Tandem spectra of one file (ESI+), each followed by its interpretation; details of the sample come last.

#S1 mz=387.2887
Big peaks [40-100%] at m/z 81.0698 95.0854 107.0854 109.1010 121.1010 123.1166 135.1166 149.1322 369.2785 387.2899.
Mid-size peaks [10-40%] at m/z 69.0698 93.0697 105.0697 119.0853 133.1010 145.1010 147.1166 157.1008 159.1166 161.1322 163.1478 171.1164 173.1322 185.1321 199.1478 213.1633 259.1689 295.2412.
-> The ion is C25H39O3+. Likely class: Prenol lipids. (p = 1.00). Observed at 5.3 min.

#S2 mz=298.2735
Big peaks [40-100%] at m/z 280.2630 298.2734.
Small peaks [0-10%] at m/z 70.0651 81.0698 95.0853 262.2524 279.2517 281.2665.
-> The ion is C18H36NO2+. (p = 1.00). Observed at 5.3 min.

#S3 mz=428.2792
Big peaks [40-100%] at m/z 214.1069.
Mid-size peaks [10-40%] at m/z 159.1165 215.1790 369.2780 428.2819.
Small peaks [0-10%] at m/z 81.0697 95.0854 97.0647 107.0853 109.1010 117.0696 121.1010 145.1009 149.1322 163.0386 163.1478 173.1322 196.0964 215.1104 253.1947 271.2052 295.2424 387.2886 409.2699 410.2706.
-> The ion is C26H38NO4+. (p = 0.93). Observed at 5.4 min.

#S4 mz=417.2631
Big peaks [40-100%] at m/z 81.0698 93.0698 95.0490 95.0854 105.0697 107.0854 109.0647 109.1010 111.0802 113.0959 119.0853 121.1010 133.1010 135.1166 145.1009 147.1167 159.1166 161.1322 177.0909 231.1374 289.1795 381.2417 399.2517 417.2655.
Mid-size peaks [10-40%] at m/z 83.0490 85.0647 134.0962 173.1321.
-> Not annotated. Observed at 5.4 min.

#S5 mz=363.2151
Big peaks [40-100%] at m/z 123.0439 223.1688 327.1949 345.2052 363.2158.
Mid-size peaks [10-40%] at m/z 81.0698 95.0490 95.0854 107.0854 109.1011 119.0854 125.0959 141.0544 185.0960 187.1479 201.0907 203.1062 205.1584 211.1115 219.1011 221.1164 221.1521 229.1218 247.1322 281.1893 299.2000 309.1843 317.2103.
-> The ion is C21H31O5+. (p = 1.00). Observed at 5.4 min.

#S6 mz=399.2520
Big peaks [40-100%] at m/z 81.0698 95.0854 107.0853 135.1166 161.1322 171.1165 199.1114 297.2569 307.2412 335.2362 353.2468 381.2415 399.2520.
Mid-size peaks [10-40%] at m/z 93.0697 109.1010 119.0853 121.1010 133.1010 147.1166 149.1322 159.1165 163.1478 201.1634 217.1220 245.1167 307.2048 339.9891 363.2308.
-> Level 3: related to the [M+H-H2O]+ ion of terpestacin, CC1=CCC2(C)C(=O)C(O)=C(C(C)CO)C2CC=C(C)C(O)CCC(C)=CCC1, with +O -H2 (+13.9793 Da). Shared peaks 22, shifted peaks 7. That gives C25H35O4+. The scaffold is a hypothesis. Observed at 5.5 min.

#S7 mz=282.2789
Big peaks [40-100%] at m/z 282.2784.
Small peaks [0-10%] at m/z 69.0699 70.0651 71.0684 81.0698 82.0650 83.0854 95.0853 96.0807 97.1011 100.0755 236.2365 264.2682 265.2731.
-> C18H36NO+; most likely C18H35NO as [M+H]+. No structure assigned. (p = 0.79). Observed at 5.5 min.
Candidates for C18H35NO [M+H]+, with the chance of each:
  CCCCCCCCCCCCCC(=O)C1CCCN1 (in silico) 12%
  other 88%

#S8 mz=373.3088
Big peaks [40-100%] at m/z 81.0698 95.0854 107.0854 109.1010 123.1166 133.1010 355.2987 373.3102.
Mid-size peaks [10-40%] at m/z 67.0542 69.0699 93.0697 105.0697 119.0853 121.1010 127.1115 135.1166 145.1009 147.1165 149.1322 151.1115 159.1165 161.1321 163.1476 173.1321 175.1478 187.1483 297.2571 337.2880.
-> The ion is C25H41O2+. (p = 1.00). Observed at 5.5 min.

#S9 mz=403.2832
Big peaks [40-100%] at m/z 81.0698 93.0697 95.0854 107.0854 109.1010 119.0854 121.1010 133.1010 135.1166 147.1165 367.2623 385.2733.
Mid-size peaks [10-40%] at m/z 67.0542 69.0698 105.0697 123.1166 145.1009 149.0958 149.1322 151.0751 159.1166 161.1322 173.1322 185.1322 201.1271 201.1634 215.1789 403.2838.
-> The ion is C25H39O4+. (p = 1.00). Observed at 5.5 min.

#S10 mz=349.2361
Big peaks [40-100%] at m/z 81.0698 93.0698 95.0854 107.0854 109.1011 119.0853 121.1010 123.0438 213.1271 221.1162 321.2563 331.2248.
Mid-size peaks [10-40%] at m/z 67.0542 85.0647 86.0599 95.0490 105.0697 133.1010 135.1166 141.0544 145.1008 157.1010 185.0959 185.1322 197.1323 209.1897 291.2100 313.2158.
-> The ion is C21H33O4+. (p = 1.00). Observed at 5.5 min.

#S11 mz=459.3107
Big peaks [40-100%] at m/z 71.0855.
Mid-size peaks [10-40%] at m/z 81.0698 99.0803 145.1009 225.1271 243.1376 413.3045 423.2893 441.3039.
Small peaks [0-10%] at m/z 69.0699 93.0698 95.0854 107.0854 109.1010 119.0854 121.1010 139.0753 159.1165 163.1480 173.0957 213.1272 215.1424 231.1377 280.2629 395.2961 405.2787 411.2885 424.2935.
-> The ion is C28H43O5+. (p = 0.99). Observed at 5.5 min.

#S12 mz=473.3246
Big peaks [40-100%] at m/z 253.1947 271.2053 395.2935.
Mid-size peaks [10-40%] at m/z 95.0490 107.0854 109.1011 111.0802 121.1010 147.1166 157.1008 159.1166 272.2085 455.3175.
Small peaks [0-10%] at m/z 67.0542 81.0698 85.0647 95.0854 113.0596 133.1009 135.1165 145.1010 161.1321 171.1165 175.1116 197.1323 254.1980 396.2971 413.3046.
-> The ion is C29H45O5+. Possibly formed in the source. (p = 0.99). Observed at 5.6 min.

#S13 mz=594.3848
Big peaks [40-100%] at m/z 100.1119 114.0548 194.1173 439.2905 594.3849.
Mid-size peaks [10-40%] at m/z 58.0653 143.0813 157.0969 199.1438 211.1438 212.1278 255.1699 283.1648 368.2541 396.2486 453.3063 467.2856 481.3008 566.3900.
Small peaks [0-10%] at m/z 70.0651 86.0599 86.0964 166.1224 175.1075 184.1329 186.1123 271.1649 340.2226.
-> The ion is C30H52N5O7+. (p = 1.00). Observed at 5.6 min.

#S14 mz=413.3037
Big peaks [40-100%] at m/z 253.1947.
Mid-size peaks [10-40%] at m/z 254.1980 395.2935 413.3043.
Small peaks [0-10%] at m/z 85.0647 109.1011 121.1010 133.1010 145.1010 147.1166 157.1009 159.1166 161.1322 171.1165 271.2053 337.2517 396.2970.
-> The ion is C27H41O3+. (p = 0.99). Observed at 5.6 min.

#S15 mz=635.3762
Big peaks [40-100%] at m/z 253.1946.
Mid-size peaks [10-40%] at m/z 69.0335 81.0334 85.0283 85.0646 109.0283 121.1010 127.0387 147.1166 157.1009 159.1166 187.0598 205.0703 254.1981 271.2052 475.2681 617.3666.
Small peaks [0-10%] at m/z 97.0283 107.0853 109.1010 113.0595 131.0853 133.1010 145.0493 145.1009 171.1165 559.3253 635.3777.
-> C35H55O10+; most likely C35H54O10 as [M+H]+. No structure assigned. (p = 0.98). Observed at 5.6 min.

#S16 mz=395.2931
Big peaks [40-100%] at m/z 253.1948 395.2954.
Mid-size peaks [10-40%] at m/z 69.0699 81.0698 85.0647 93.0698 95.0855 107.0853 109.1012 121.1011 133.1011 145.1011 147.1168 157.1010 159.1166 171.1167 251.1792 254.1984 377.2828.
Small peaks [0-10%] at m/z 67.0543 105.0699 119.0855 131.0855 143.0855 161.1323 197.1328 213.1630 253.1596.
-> The ion is C27H39O2+. Likely class: Steroids and steroid derivatives. (p = 1.00) Co-elutes with S14, which gives this ion as a fragment: possibly formed in the source. Observed at 5.7 min.

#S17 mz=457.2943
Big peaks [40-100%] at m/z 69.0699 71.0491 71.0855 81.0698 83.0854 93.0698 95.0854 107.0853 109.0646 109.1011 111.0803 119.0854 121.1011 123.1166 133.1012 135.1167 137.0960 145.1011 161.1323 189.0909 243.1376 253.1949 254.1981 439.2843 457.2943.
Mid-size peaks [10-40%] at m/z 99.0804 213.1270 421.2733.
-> The ion is C28H41O5+. (p = 1.00). Observed at 5.7 min.
Candidates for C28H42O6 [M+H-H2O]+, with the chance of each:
  Ambruticin, CCC1OC(C(C)=CC(C)C=CC2C(C)C2C=CC2OC(CC(=O)O)CC(O)C2O)CC=C1C 17%
  other 83%

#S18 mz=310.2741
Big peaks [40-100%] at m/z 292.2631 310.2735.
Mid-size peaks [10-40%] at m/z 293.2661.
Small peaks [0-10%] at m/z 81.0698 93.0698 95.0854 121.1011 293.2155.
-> The ion is C19H36NO2+. (p = 0.99). Observed at 5.7 min.

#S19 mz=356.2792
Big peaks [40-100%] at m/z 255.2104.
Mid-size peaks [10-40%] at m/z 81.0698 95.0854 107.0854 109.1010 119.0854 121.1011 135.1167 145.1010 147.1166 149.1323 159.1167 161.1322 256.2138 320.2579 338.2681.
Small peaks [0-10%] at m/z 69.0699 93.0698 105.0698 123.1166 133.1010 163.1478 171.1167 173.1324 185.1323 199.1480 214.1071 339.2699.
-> Best ion formula, uncertain: C20H38NO4+. (p = 0.85). Observed at 5.7 min.

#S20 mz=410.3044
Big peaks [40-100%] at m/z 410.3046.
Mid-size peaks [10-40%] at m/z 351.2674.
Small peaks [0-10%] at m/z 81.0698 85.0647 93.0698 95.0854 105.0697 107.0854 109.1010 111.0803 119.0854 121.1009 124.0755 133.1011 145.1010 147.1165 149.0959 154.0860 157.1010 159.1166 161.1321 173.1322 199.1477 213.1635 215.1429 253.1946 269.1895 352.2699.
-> The ion is C27H40NO2+. (p = 0.93). Observed at 5.7 min.

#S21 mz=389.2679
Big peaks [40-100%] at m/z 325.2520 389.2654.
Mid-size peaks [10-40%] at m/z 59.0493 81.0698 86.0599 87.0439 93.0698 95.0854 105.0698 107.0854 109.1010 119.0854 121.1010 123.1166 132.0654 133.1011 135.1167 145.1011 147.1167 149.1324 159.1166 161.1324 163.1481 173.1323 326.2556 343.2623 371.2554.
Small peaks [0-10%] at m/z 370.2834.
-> The ion is C24H37O4+. (p = 0.99). Observed at 5.7 min.

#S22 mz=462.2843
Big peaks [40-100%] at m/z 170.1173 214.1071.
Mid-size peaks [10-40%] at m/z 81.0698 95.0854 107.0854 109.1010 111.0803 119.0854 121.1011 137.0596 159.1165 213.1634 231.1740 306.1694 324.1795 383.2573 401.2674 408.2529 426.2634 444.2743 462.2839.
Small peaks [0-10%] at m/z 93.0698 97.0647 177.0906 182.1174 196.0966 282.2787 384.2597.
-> The ion is C26H40NO6+. (p = 1.00). Observed at 5.7 min.

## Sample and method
Source: Alternaria
Mass spectrometer: Q Exactive
Preparation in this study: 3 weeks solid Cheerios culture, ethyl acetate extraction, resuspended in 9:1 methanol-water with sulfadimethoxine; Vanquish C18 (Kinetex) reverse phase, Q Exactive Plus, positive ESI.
Extract: ethyl acetate
Time: 3 weeks
Material: fungal culture extract
Method: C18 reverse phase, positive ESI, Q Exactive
Data set: Chemical and Genetic Fungal Diversity
